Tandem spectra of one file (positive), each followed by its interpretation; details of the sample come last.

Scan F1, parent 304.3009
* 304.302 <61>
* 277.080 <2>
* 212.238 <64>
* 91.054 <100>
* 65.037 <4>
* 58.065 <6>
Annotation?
Benzododecinium, CCCCCCCCCCCC[N+](C)(C)Cc1ccccc1 or a close isomer (C21H38N, [M]+). Confidence 0.95. tR 1708 s.
Assigned peaks: 58.065: C3H8N+; 91.054: C7H7+; 212.238: C14H30N+ (loss of C7H8); 304.302: C21H38N+ precursor
Possible structures for C21H38N [M]+ (probability): 0.95 Benzododecinium, CCCCCCCCCCCC[N+](C)(C)Cc1ccccc1; 0.05 other

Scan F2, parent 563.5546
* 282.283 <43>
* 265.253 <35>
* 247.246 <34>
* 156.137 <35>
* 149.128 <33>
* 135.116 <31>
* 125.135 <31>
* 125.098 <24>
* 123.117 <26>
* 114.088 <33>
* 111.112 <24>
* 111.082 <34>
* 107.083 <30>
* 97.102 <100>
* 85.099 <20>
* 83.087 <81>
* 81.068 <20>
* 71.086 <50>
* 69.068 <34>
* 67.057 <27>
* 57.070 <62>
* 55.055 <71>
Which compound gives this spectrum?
Ion formula C36H71N2O2+; adduct and structure open. Confidence 1.00. tR 1718 s.
Assigned peaks: 55.055: C4H7+; 57.070: C4H9+; 69.068: C5H9+; 71.086: C5H11+; 81.068: C6H9+; 83.087: C6H11+; 97.102: C7H13+; 107.083: C3H11N2O2+; 111.082: C7H11O+; 123.117: C9H15+; 125.098: C8H13O+; 135.116: C10H15+; 149.128: C6H17N2O2+; 156.137: C9H18NO+; 265.253: C18H33O+

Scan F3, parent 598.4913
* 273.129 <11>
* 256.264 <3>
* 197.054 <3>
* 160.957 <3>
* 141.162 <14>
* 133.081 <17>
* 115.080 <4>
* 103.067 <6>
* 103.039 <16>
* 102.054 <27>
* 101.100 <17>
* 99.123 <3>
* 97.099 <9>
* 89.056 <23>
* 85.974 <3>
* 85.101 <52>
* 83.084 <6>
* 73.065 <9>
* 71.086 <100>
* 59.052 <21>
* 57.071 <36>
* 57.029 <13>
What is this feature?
Ion formula C31H68NO9+; adduct and structure open. Class: Organooxygen compounds. Confidence 0.96. tR 1718 s.
Assigned peaks: 57.071: C4H9+; 71.086: C5H11+; 73.065: C4H9O+; 83.084: C6H11+; 85.101: C6H13+; 103.039: C4H7O3+; 141.162: C10H21+

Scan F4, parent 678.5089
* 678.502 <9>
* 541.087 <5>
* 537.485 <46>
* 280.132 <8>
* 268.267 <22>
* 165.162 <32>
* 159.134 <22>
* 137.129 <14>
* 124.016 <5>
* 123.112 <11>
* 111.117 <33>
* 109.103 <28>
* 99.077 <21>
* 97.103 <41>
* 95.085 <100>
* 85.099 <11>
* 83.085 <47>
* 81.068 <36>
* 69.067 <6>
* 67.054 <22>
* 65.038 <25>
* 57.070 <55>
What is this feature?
Lipid: PE 31:0 (C36H72NO8P, [M+H]+). tR 1721 s.
Assigned peaks: 57.070: C4H9+; 65.038: C5H5+; 67.054: C5H7+; 81.068: C6H9+; 83.085: C6H11+; 85.099: C6H13+; 95.085: C7H11+; 97.103: C7H13+; 111.117: C8H15+; 165.162: C12H21+; 537.485: C34H65O4+; 678.502: C36H73NO8P+ precursor

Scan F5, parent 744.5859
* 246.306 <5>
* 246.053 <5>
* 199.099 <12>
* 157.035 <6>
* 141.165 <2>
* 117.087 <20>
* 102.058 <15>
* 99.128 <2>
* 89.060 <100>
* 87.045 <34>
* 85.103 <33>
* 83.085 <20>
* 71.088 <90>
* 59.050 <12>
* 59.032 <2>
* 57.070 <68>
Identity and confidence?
Ion C38H82NO12+, likely [M+NH4]+ of C38H78O12; structure open. Confidence 0.93. tR 1723 s.
Assigned peaks: 57.070: C4H9+; 59.050: C3H7O+; 83.085: C6H11+; 85.103: C6H13+; 87.045: C4H7O2+; 89.060: C4H9O2+; 157.035: C3H9O7+
Possible structures for C38H78O12 [M+NH4]+ (probability): 0.48 CCCCCCCCCCCCOCCOCCOCCOCCOCCOCCOCCOCCOCCOCCOCCOCCCC; 0.14 CCCCCCCCCCCCCCCCOCCOCCOCCOCCOCCOCCOCCOCCOCCOCCOCCO; 0.38 other

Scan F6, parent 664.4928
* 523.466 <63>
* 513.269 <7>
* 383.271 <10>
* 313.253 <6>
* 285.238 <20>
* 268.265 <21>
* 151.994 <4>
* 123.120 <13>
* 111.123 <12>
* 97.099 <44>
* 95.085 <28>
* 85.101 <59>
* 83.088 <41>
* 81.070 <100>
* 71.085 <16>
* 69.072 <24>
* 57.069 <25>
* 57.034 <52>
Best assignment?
phosphatidylethanolamine; PE 30:0; C35H70NO8P; [M+H]+. tR 1727 s.
Assigned peaks: 57.034: C3H5O+; 57.069: C4H9+; 71.085: C5H11+; 81.070: C6H9+; 85.101: C6H13+; 95.085: C7H11+; 97.099: C7H13+; 268.265: C17H34NO+; 313.253: C22H33O+

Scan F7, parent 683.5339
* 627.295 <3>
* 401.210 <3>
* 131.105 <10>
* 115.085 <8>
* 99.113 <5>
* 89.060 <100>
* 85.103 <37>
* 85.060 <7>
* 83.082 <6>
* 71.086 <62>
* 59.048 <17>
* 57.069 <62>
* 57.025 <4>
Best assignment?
Ion C36H75O11+, likely [M+H]+ of C36H74O11; structure open. Confidence 0.91. tR 1728 s.
Assigned peaks: 57.069: C4H9+; 59.048: C3H7O+; 71.086: C5H11+; 85.103: C6H13+; 89.060: C4H9O2+; 131.105: C7H15O2+
Possible structures for C36H74O11 [M+H]+ (probability): 0.49 CCCCCCCCCCCCCCCCOCCOCCOCCOCCOCCOCCOCCOCCOCCOCCO; 0.03 CCCCCCCCCCCCCCOCC(C)OCC(C)OCCOCCOCCOCCOCCOCCOCCOCCO (in silico); 0.48 other

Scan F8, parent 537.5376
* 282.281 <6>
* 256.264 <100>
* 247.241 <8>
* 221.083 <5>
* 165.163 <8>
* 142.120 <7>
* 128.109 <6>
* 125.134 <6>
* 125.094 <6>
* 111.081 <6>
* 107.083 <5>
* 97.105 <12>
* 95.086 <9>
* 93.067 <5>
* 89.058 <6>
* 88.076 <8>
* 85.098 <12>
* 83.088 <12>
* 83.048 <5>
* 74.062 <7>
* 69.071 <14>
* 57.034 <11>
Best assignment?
Ion formula C34H69N2O2+; adduct and structure open. Confidence 0.90. tR 1730 s.
Assigned peaks: 57.034: C3H5O+; 69.071: C5H9+; 83.048: C5H7O+; 88.076: C4H10NO+; 93.067: C2H9N2O2+; 95.086: C7H11+; 107.083: C3H11N2O2+; 111.081: C7H11O+; 125.094: C8H13O+; 165.163: C12H21+; 247.241: C18H31+; 256.264: C16H34NO+; 282.281: C18H36NO+

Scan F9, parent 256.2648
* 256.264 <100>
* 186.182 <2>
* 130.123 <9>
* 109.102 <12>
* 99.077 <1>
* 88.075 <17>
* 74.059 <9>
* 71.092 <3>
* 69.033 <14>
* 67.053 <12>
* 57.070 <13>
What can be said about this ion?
Ion C16H34NO+, likely [M+H]+ of C16H33NO; structure open. Confidence 0.99. tR 1735 s.
Assigned peaks: 57.070: C4H9+; 67.053: C5H7+; 69.033: C4H5O+; 74.059: C3H8NO+; 88.075: C4H10NO+; 109.102: C8H13+; 130.123: C7H16NO+; 256.264: C16H34NO+ precursor

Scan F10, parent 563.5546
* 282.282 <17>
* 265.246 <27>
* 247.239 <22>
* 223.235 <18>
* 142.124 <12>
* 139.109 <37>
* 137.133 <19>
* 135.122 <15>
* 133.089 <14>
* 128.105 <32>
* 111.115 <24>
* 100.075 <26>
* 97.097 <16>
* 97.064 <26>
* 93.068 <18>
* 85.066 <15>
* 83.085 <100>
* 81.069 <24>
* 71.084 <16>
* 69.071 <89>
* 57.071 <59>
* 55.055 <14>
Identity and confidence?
Ion formula C36H71N2O2+; adduct and structure open. Confidence 1.00. tR 1742 s.
Assigned peaks: 55.055: C4H7+; 57.071: C4H9+; 69.071: C5H9+; 71.084: C5H11+; 81.069: C6H9+; 83.085: C6H11+; 85.066: C5H9O+; 93.068: C7H9+; 97.064: C6H9O+; 100.075: C5H10NO+; 111.115: C8H15+; 137.133: C10H17+; 142.124: C8H16NO+; 282.282: C18H36NO+

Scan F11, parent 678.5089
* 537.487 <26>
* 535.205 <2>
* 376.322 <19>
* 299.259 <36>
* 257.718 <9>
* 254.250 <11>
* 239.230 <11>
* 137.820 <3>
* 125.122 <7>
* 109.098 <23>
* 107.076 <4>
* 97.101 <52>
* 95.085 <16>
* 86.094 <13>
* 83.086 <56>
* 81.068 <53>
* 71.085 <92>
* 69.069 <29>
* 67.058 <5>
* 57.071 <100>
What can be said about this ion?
Ion C36H73NO8P+, likely [M+H]+ of C36H72NO8P; structure open. Class: Glycerophospholipids. Confidence 0.94. tR 1746 s.
Assigned peaks: 57.071: C4H9+; 69.069: C5H9+; 71.085: C5H11+; 81.068: C6H9+; 83.086: C6H11+; 95.085: C7H11+; 97.101: C7H13+; 254.250: C16H32NO+; 299.259: C18H35O3+; 537.487: C34H65O4+

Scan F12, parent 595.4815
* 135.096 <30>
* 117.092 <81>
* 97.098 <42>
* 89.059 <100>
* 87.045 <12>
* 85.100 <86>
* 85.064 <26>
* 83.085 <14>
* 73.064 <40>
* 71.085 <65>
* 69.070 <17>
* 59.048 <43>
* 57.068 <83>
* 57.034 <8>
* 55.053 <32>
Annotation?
Ion formula C32H67O9+; adduct and structure open. Confidence 1.00. tR 1747 s.
Assigned peaks: 55.053: C4H7+; 57.034: C3H5O+; 57.068: C4H9+; 59.048: C3H7O+; 69.070: C5H9+; 71.085: C5H11+; 73.064: C4H9O+; 83.085: C6H11+; 85.064: C5H9O+; 85.100: C6H13+; 87.045: C4H7O2+; 117.092: C6H13O2+

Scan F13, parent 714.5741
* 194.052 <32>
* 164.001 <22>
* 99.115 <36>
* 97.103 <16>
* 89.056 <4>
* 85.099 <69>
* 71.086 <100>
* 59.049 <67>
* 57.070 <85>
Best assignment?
Ion C37H80NO11+, likely [M+NH4]+ of C37H76O11; structure open. Class: Organooxygen compounds. Confidence 0.94. tR 1757 s.
Assigned peaks: 57.070: C4H9+; 59.049: C3H7O+; 71.086: C5H11+; 85.099: C6H13+; 99.115: C7H15+
Possible structures for C37H76O11 [M+NH4]+ (probability): 0.30 CCCCCCCCCCCCCOCC(C)OCC(C)OCC(C)OCC(C)OCCOCCOCCOCCOCCOCCO; 0.10 CCCCCCCCCCCCCCCCCOCCOCCOCCOCCOCCOCCOCCOCCOCCOCCO; 0.05 CCCCCCCCCCCCCCOCC(C)OCC(C)OCC(C)OCCOCCOCCOCCOCCOCCOCCO; 0.03 CCCCCCCCCCCCOCC(C)OCC(C)OCC(C)OCC(C)OCC(C)OCCOCCOCCOCCOCCO; 0.52 other

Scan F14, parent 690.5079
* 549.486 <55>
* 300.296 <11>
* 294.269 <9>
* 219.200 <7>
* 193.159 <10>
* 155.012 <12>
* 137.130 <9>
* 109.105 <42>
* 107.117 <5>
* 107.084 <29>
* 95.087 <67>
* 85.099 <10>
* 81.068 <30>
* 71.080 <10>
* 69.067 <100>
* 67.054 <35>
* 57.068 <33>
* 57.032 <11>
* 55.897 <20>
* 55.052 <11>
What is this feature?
Level 3: PE 32:1 | C37H72NO8P | [M+H]+. tR 1763 s.
Assigned peaks: 55.052: C4H7+; 57.032: C3H5O+; 67.054: C5H7+; 81.068: C6H9+; 95.087: C7H11+; 107.084: C8H11+; 193.159: C13H21O+; 549.486: C35H65O4+

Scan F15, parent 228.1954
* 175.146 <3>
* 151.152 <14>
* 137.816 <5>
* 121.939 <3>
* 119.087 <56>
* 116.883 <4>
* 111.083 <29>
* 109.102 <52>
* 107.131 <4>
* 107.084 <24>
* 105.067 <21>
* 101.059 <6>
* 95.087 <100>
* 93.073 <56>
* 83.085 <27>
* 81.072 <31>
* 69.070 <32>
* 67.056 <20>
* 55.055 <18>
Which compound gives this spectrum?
Ion formula C13H26NO2+; adduct and structure open. Confidence 1.00. tR 1765 s.
Assigned peaks: 55.055: C4H7+; 67.056: C5H7+; 69.070: C5H9+; 83.085: C6H11+; 95.087: C7H11+; 101.059: C5H9O2+; 107.084: C8H11+; 109.102: C8H13+; 119.087: C9H11+

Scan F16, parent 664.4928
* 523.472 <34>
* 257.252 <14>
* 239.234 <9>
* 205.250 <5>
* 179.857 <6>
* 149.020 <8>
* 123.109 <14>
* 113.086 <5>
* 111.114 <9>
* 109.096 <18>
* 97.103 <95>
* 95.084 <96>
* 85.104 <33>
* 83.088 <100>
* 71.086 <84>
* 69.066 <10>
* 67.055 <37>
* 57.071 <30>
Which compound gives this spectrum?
PE 30:0, C35H70NO8P, [M+H]+; phosphatidylethanolamine by its class-specific fragments. tR 1769 s.
Assigned peaks: 57.071: C4H9+; 67.055: C5H7+; 71.086: C5H11+; 95.084: C7H11+; 97.103: C7H13+; 239.234: C16H31O+; 523.472: C33H63O4+

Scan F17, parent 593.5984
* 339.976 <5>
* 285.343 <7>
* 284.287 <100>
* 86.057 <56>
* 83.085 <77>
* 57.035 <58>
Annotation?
Unknown. tR 1802 s.

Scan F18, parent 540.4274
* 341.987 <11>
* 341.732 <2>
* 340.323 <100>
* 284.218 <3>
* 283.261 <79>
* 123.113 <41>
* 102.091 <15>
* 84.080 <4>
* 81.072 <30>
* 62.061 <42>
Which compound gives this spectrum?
Ion C31H58NO6+, likely [M+H]+ of C31H57NO6; structure open. Confidence 0.94. tR 1846 s.
Assigned peaks: 62.061: C2H8NO+; 84.080: C5H10N+; 102.091: C5H12NO+; 283.261: C18H35O2+; 340.323: C21H42NO2+
Possible structures for C31H57NO6 [M+H]+ (probability): 0.23 CCCCCCCCCCCCCCCC(=O)OCCN1C(C)(C)CC(OC(=O)CCC(=O)O)CC1(C)C (in silico); 0.77 other

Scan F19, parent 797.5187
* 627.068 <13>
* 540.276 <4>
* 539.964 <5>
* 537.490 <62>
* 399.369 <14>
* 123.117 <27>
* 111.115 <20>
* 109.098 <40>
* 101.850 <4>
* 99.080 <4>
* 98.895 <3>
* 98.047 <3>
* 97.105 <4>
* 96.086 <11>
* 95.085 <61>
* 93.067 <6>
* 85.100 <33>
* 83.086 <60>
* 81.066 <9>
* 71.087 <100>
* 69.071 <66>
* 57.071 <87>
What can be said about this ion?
Lipid PI 31:0 (C40H77O13P, [M+H]+); chains and positions are not fixed. Confidence 0.94. tR 2029 s.
Assigned peaks: 57.071: C4H9+; 69.071: C5H9+; 71.087: C5H11+; 83.086: C6H11+; 85.100: C6H13+; 95.085: C7H11+; 111.115: C8H15+; 123.117: C9H15+; 537.490: C34H65O4+

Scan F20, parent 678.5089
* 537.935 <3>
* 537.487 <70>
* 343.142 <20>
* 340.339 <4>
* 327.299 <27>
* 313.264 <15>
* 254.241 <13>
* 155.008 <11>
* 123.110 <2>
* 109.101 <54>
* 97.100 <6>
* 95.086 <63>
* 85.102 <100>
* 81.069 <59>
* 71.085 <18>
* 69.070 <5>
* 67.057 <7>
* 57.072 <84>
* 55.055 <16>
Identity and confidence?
PE 31:0, C36H72NO8P, [M+H]+; phosphatidylethanolamine by its class-specific fragments. tR 2037 s.
Assigned peaks: 55.055: C4H7+; 69.070: C5H9+; 71.085: C5H11+; 81.069: C6H9+; 85.102: C6H13+; 95.086: C7H11+; 97.100: C7H13+; 109.101: C8H13+; 155.008: C3H8O5P+; 537.487: C34H65O4+

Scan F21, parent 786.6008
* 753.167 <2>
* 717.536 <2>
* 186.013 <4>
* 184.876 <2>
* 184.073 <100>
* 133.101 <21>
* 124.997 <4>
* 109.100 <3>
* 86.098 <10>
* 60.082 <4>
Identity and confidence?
[M+H]+ of PC 36:2, C44H84NO8P (rule-based lipid annotation). tR 2038 s.
Assigned peaks: 133.101: C10H13+; 184.073: C5H15NO4P+

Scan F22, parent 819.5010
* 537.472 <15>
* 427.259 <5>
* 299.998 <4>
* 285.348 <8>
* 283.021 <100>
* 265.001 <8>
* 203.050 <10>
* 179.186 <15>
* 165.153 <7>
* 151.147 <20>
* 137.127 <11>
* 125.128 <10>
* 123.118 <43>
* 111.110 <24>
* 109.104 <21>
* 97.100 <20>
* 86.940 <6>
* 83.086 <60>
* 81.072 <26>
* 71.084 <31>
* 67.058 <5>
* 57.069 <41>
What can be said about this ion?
Lipid PI 31:0 (C40H77O13P, [M+Na]+); chains and positions are not fixed. Another ion of the same compound would help confirm this. Confidence 0.90. tR 2043 s.
Assigned peaks: 57.069: C4H9+; 71.084: C5H11+; 81.072: C6H9+; 83.086: C6H11+; 97.100: C7H13+; 123.118: C9H15+

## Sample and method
Organism or sample type: Nocardia sp.
Instrument: 6530A Q-TOF LC/MS
Sample: latitude and longitude as deposited: 26.59 N, 102.03 W; strain: CC227C
Study: Mexican Actinobacterial Isolates
Keywords: Streptomyces, Nocardia, Natural products
